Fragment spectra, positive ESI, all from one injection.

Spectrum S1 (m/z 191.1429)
57.0704 (13, C4H9+), 59.0495 (57, C3H7O+), 73.0288 (10), 80.9482 (4), 82.0527 (13), 87.0442 (11), 91.0543 (4), 95.0604 (20), 95.0853 (4), 97.0285 (12), 99.0447 (3), 105.0702 (6, C8H9+), 105.9630 (5), 107.0855 (16, C8H11+), 116.9661 (17), 121.1011 (12, C9H13+), 127.0392 (5), 128.0188 (13), 131.0856 (13, C10H11+), 133.0653 (4), 133.1013 (7, C10H13+), 135.0803 (100, C9H11O+), 139.9821 (20), 145.1011 (6, C11H13+), 149.1328 (4), 167.9770 (34), 173.1327 (11, C13H17+), 191.1416 (18, C13H19O+ (precursor))
The ion is C13H19O+. Elutes at 2.9 min.

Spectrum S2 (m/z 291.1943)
67.0544 (5, C5H7+), 69.0701 (3), 71.0494 (4, C4H7O+), 80.9479 (2), 81.0699 (3), 85.0648 (2), 95.0855 (7, C7H11+), 100.1119 (1), 105.0699 (1), 107.0856 (1), 109.0645 (1), 109.1011 (100, C8H13+), 110.1044 (4), 119.0853 (1), 123.0804 (1), 127.1116 (16, C8H15O+), 135.0802 (3), 137.0960 (15, C9H13O+), 143.0855 (2), 146.1173 (1), 157.1011 (4), 171.1167 (2), 173.1320 (2), 213.1635 (3), 215.1422 (3), 231.1745 (1), 273.1846 (2), 291.1934 (2, C18H27O3+ (precursor))
The ion is C18H27O3+. Elutes at 3.6 min.

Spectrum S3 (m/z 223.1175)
73.0286 (100, C3H5O2+), 84.0808 (1), 84.9602 (2), 86.0965 (5), 87.0440 (2), 89.0597 (51, C4H9O2+), 94.0289 (1), 105.0005 (1), 105.0700 (5, C8H9+), 107.0703 (2), 113.9637 (2), 117.0547 (1), 122.0944 (1), 132.9589 (2), 133.0857 (17, C6H13O3+), 134.0966 (2), 137.9638 (2), 141.9586 (2), 151.0963 (2), 155.9746 (18), 156.9829 (6), 174.9931 (3), 176.9807 (2), 177.9566 (11), 182.9616 (1), 195.1224 (8, C8H19O5+), 199.9973 (4), 200.9724 (17)
C9H19O6+; most likely C9H18O6 as [M+H]+. No structure assigned. Elutes at 1.2 min.
Possible structures for C9H18O6 [M+H]+ (probability): 2-[2-[2-(2-hydroxyethoxy)ethoxy]ethoxy]ethyl formate, O=COCCOCCOCCOCCO: 62% | none of these: 38%

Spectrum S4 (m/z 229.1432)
67.0545 (2), 69.0701 (3), 71.0493 (1), 75.0443 (1), 93.0699 (1), 95.0491 (5, C6H7O+), 95.0854 (4), 109.1011 (100, C8H13+), 110.1044 (3), 119.0855 (5, C9H11+), 121.0646 (1), 123.1167 (17, C9H15+), 127.1116 (58, C8H15O+), 128.1150 (2), 133.1011 (4, C10H13+), 137.0960 (13, C9H13O+), 139.0754 (1), 143.0855 (1), 151.1117 (3), 155.1066 (5, C9H15O2+), 161.0960 (10, C11H13O+), 169.1223 (2), 173.1172 (13, C9H17O3+), 179.1065 (19, C11H15O2+), 180.1098 (1), 197.1170 (13, C11H17O3+), 211.1327 (2)
C12H21O4+; most likely C12H20O4 as [M+H]+. No structure assigned. Elutes at 2.8 min.

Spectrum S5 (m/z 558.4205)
57.0339 (11, C3H5O+), 59.0496 (100, C3H7O+), 60.0561 (2), 97.0646 (1), 99.0805 (3), 101.0960 (2), 115.0754 (7, C6H11O2+), 117.0909 (39, C6H13O2+), 118.0942 (1), 175.1328 (17, C9H19O3+), 233.1747 (6, C12H25O4+), 291.2166 (2), 447.3478 (3)
Best structure, with high confidence: PPG (9), CC(O)COC(C)COC(C)COC(C)COC(C)COC(C)COC(C)COC(C)COC(C)CO (C27H56O10, [M+NH4]+). Class: Organooxygen compounds. Elutes at 3.5 min.
Possible structures for C27H56O10 [M+NH4]+ (probability): PPG (9), CC(O)COC(C)COC(C)COC(C)COC(C)COC(C)COC(C)COC(C)COC(C)CO: 97% | none of these: 3%

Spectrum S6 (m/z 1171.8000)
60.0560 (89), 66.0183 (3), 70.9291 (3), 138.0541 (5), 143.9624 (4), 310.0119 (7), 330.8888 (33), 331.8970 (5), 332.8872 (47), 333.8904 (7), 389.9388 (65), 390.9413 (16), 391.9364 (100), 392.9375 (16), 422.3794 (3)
No annotation. Elutes at 1.9 min.

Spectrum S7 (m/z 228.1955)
55.0547 (16, C4H7+), 67.0545 (30, C5H7+), 69.0702 (22, C5H9+), 81.0700 (45, C6H9+), 83.0856 (41, C6H11+), 85.0651 (5, C5H9O+), 93.0699 (10, C7H9+), 95.0854 (100, C7H11+), 97.0649 (10, C6H9O+), 97.1011 (25, C7H13+), 105.0696 (6, C8H9+), 107.0854 (7, C8H11+), 109.1012 (64, C8H13+), 111.0804 (11, C7H11O+), 111.1171 (5, C8H15+), 119.0856 (15, C9H11+), 121.1012 (6, C9H13+), 123.1167 (8, C9H15+), 133.1010 (19, C10H13+), 135.1167 (6, C10H15+), 137.0959 (9), 147.1164 (11, C11H15+), 149.1325 (6, C11H17+), 151.1481 (12, C11H19+), 175.1481 (64, C13H19+), 193.1584 (25, C13H21O+), 211.1688 (7, C13H23O2+), 228.1973 (11, C13H26NO2+ (precursor))
The ion is C13H26NO2+. Elutes at 3.3 min.

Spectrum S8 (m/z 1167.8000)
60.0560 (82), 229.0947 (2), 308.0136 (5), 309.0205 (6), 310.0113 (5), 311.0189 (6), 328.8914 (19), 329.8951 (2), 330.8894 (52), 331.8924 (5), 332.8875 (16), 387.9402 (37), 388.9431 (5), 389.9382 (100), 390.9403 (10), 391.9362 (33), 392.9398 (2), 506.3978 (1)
Unknown. Elutes at 1.9 min.

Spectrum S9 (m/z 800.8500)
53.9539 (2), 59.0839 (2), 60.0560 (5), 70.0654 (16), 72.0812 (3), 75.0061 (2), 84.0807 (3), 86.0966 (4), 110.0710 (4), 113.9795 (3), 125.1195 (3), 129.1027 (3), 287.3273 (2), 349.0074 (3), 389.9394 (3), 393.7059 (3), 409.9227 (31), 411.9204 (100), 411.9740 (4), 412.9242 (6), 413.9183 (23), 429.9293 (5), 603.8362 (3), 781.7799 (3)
Not annotated. Elutes at 1.9 min.

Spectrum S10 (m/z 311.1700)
67.0546 (2), 72.0809 (6), 73.0286 (84, C3H5O2+), 81.0699 (2), 84.0810 (3), 87.0440 (3), 89.0597 (100, C4H9O2+), 90.0625 (2), 99.0438 (2), 101.8614 (2), 109.1011 (4), 113.0595 (2), 114.1026 (11), 115.0870 (2), 117.0546 (3), 121.1010 (3), 130.0861 (9), 133.0859 (49, C6H13O3+), 156.0116 (4), 156.0759 (11), 177.1122 (6, C8H17O4+), 239.1487 (11, C10H23O6+), 251.2204 (2), 251.2477 (9), 251.8483 (4), 252.2324 (21), 283.1748 (7, C12H27O7+), 294.2540 (12)
C13H27O8+; most likely C13H26O8 as [M+H]+. No structure assigned. Class: Carboxylic acids and derivatives. Elutes at 3.3 min.
Possible structures for C13H26O8 [M+H]+ (probability): O=COCCOCCOCCOCCOCCOCCO: 56% | O=C(O)CCOCCOCCOCCOCCOCCO: 3% | none of these: 41%

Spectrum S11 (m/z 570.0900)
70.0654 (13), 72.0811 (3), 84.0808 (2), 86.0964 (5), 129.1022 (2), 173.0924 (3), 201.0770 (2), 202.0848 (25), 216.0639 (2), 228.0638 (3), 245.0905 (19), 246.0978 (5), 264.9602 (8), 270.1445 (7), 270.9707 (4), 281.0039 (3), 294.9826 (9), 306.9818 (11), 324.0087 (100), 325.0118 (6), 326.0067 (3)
Unassigned. Elutes at 1.6 min.

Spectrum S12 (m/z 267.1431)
73.0286 (98, C3H5O2+), 73.0647 (3), 82.9373 (2), 83.0855 (2), 87.0440 (9, C4H7O2+), 89.0597 (100, C4H9O2+), 107.0705 (4), 107.0852 (4), 109.1008 (3), 119.0857 (4, C9H11+), 121.1016 (3), 133.0859 (50, C6H13O3+), 135.1171 (3), 151.0957 (3), 161.1324 (4), 170.0841 (43), 177.1111 (3), 179.9464 (2), 195.1226 (9, C8H19O5+), 207.9748 (3), 208.0723 (2), 226.1590 (3), 239.1487 (18, C10H23O6+), 249.0017 (20), 249.1480 (9), 249.1836 (4), 250.0096 (44), 250.1787 (5)
C11H23O7+; most likely C11H22O7 as [M+H]+. No structure assigned. Elutes at 3.3 min.
Possible structures for C11H22O7 [M+H]+ (probability): O=COCCOCCOCCOCCOCCO (in silico): 22% | none of these: 78%

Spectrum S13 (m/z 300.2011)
58.0657 (2), 63.0825 (2), 81.0700 (3), 85.9630 (2), 86.0602 (9), 87.0441 (7, C4H7O2+), 89.0597 (100, C4H9O2+), 90.0627 (2), 95.0856 (2), 107.0696 (2), 107.0854 (2), 119.0862 (2), 123.1171 (11, C9H15+), 133.0859 (50, C6H13O3+), 149.9466 (2), 165.1273 (2), 168.1385 (2), 177.1122 (16), 185.0963 (2), 195.1221 (2), 226.1355 (7), 283.1744 (42, C12H27O7+), 284.1796 (3)
Best structure, with high confidence: Hexaethylene glycol, OCCOCCOCCOCCOCCOCCO (C12H26O7, [M+NH4]+). Class: Organooxygen compounds. Elutes at 3.0 min.
Possible structures for C12H26O7 [M+NH4]+ (probability): Hexaethylene glycol, OCCOCCOCCOCCOCCOCCO: 92% | none of these: 8%

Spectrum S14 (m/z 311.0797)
65.0388 (1, C5H5+), 68.0497 (2), 92.0494 (20, C6H6N+), 93.0574 (1), 108.0443 (33, C6H6NO+), 110.0598 (2, C6H8NO+), 127.0501 (2, C5H7N2O2+), 154.0610 (3, C6H8N3O2+), 155.0688 (5), 156.0113 (64, C6H6NO2S+), 156.0768 (75, C6H10N3O2+), 157.0150 (2), 157.0805 (2), 173.0582 (3), 218.0229 (12, C6H8N3O4S+), 230.0794 (3), 236.0334 (1), 245.1030 (19, C12H13N4O2+), 246.1066 (1), 311.0800 (100, C12H15N4O4S+ (precursor))
Level 2: Sulfadimethoxine | C12H14N4O4S | [M+H]+ | COc1cc(NS(=O)(=O)c2ccc(N)cc2)nc(OC)n1 The spectrum does not separate it from Sulfadoxine (COc1ncnc(NS(=O)(=O)c2ccc(N)cc2)c1OC). Elutes at 2.6 min.

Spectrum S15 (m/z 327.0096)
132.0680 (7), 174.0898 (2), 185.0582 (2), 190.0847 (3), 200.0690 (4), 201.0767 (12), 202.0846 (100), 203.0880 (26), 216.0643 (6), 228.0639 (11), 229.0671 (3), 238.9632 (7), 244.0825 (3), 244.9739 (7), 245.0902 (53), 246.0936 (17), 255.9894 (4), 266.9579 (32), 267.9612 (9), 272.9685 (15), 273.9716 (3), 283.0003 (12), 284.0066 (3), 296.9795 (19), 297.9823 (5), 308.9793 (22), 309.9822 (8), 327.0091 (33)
Unassigned. Elutes at 1.6 min.

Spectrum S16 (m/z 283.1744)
58.0291 (6), 73.0286 (12), 87.0441 (10, C4H7O2+), 89.0597 (100, C4H9O2+), 90.0631 (1), 107.0705 (1), 133.0859 (47, C6H13O3+), 144.9527 (3), 146.9509 (2), 151.0970 (3, C6H15O4+), 177.1122 (8, C8H17O4+), 195.1230 (1, C8H19O5+), 225.8691 (5), 239.1490 (16, C10H23O6+), 251.8484 (8), 253.8464 (5), 254.1845 (1), 283.1753 (6, C12H27O7+ (precursor))
Neutral formula C12H26O7 ([M+H]+); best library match Hexaethylene glycol, SMILES OCCOCCOCCOCCOCCOCCO. Elutes at 2.7 min.

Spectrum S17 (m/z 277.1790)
67.0545 (2), 69.0701 (3), 81.0700 (11, C6H9+), 93.0699 (2), 95.0854 (4), 107.0855 (3), 109.0648 (6, C7H9O+), 111.0440 (13, C6H7O2+), 119.0853 (2), 121.1012 (3), 125.0595 (3), 133.1009 (3), 135.1169 (4), 137.0596 (100, C8H9O2+), 138.0629 (4), 147.1167 (5, C11H15+), 149.0962 (4), 151.0753 (3), 161.0960 (6, C11H13O+), 163.1117 (3), 165.0907 (2), 175.1118 (5, C12H15O+), 179.1074 (2), 203.1794 (6, C15H23+), 213.1635 (3), 231.1743 (7, C16H23O+), 249.1849 (4), 277.1794 (8, C17H25O3+ (precursor))
The ion is C17H25O3+. Elutes at 3.5 min.

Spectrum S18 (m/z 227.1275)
55.0547 (3), 68.9974 (4), 81.0700 (5, C6H9+), 83.0856 (20, C6H11+), 91.0542 (14, C7H7+), 93.0698 (7, C7H9+), 95.0491 (29, C6H7O+), 101.0233 (6, C4H5O3+), 107.0854 (41, C8H11+), 109.0647 (23, C7H9O+), 109.1011 (11, C8H13+), 111.0804 (100, C7H11O+), 112.0838 (3), 119.0340 (7, C4H7O4+), 125.0960 (13, C8H13O+), 135.0803 (13, C9H11O+), 137.0597 (9, C8H9O2+), 149.0961 (10, C10H13O+), 151.0752 (6, C9H11O2+), 153.0909 (68, C9H13O2+), 155.0703 (14, C8H11O3+), 167.1066 (7, C10H15O2+), 169.0859 (100, C9H13O3+), 170.0893 (5), 177.0910 (5, C11H13O2+), 185.1171 (24, C10H17O3+), 195.1015 (68, C11H15O3+), 227.1273 (3, C12H19O4+ (precursor))
The ion is C12H19O4+. Elutes at 2.6 min.

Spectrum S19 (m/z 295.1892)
57.0703 (4, C4H9+), 69.0704 (5, C5H9+), 73.0285 (5, C3H5O2+), 81.0700 (9, C6H9+), 83.0857 (4), 95.0855 (6, C7H11+), 107.0854 (4), 109.0648 (5, C7H9O+), 109.1010 (4, C8H13+), 111.0440 (19, C6H7O2+), 119.0855 (5, C9H11+), 125.0596 (4, C7H9O2+), 135.0805 (2), 135.1166 (6, C10H15+), 137.0596 (100, C8H9O2+), 137.1325 (4), 138.0625 (4), 147.1170 (6, C11H15+), 149.0958 (3), 161.0962 (6, C11H13O+), 175.1117 (5, C12H15O+), 203.1800 (9, C15H23+), 213.1631 (4), 231.1741 (11, C16H23O+), 249.1847 (11, C16H25O2+), 277.1794 (39, C17H25O3+), 278.1825 (5), 295.1907 (13, C17H27O4+ (precursor))
C17H27O4+; most likely C17H26O4 as [M+H]+. No structure assigned. Elutes at 3.5 min.

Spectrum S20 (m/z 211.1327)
60.0561 (7), 67.0546 (6, C5H7+), 69.0701 (13, C5H9+), 75.0443 (10, C3H7O2+), 81.0700 (12, C6H9+), 83.0857 (5, C6H11+), 85.0648 (7, C5H9O+), 87.0440 (7, C4H7O2+), 93.0698 (11, C7H9+), 95.0491 (31, C6H7O+), 95.0854 (16, C7H11+), 107.0854 (22, C8H11+), 109.1011 (17, C8H13+), 119.0856 (5, C9H11+), 121.1012 (5, C9H13+), 123.1167 (100, C9H15+), 133.1010 (28, C10H13+), 135.1168 (12, C10H15+), 137.0960 (30, C9H13O+), 139.0752 (12, C8H11O2+), 149.1324 (9, C11H17+), 151.1116 (20, C10H15O+), 161.0960 (23, C11H13O+), 163.1115 (6, C11H15O+), 166.1589 (14), 167.1433 (4, C11H19O+), 179.1065 (76, C11H15O2+), 211.1323 (10, C12H19O3+ (precursor))
The ion is C12H19O3+. Elutes at 2.8 min.

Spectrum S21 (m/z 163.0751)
69.0338 (2, C4H5O+), 73.0285 (1), 79.0545 (3, C6H7+), 80.9451 (2), 84.9595 (2), 87.0441 (1), 91.0540 (3, C7H7+), 99.0440 (3, C5H7O2+), 100.0243 (2), 105.0334 (18, C7H5O+), 105.0697 (3, C8H9+), 107.0490 (15, C7H7O+), 107.0854 (5, C8H11+), 116.9661 (5), 117.0544 (1), 117.0701 (2, C9H9+), 121.1008 (1), 134.0811 (2), 135.0803 (28, C9H11O+), 136.0839 (1), 137.0358 (3), 139.9820 (15), 140.0293 (3), 145.0646 (4, C10H9O+), 145.1011 (2), 146.0814 (2), 153.0912 (3), 163.0753 (100, C10H11O2+ (precursor))
The ion is C10H11O2+. Elutes at 3.1 min.

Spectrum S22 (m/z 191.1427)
67.0546 (6, C5H7+), 71.0494 (13, C4H7O+), 85.0649 (8, C5H9O+), 91.0541 (5, C7H7+), 93.0698 (9, C7H9+), 95.0492 (8, C6H7O+), 95.0856 (12, C7H11+), 97.0281 (5), 97.0646 (5, C6H9O+), 105.0699 (9, C8H9+), 107.0855 (14, C8H11+), 109.0648 (47, C7H9O+), 109.1011 (54, C8H13+), 119.0854 (6, C9H11+), 121.1010 (18, C9H13+), 123.0804 (36, C8H11O+), 131.0855 (32, C10H11+), 133.1010 (18, C10H13+), 135.0803 (100, C9H11O+), 145.1010 (8, C11H13+), 147.1166 (7, C11H15+), 149.0960 (18, C10H13O+), 149.1324 (5, C11H17+), 150.1040 (24, C10H14O+•), 158.1090 (5), 167.9766 (5), 173.1324 (37, C13H17+), 191.1427 (80, C13H19O+ (precursor))
The ion is C13H19O+. Elutes at 3.6 min.

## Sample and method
Source given for the study: environmental samples
Mass spectrometer: Q Exactive
Study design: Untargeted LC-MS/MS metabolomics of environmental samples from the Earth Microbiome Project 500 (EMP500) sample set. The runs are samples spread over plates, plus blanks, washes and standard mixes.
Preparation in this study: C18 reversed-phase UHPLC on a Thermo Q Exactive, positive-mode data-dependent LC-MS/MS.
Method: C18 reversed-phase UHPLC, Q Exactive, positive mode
Dataset: EMP 500 Metabolomics
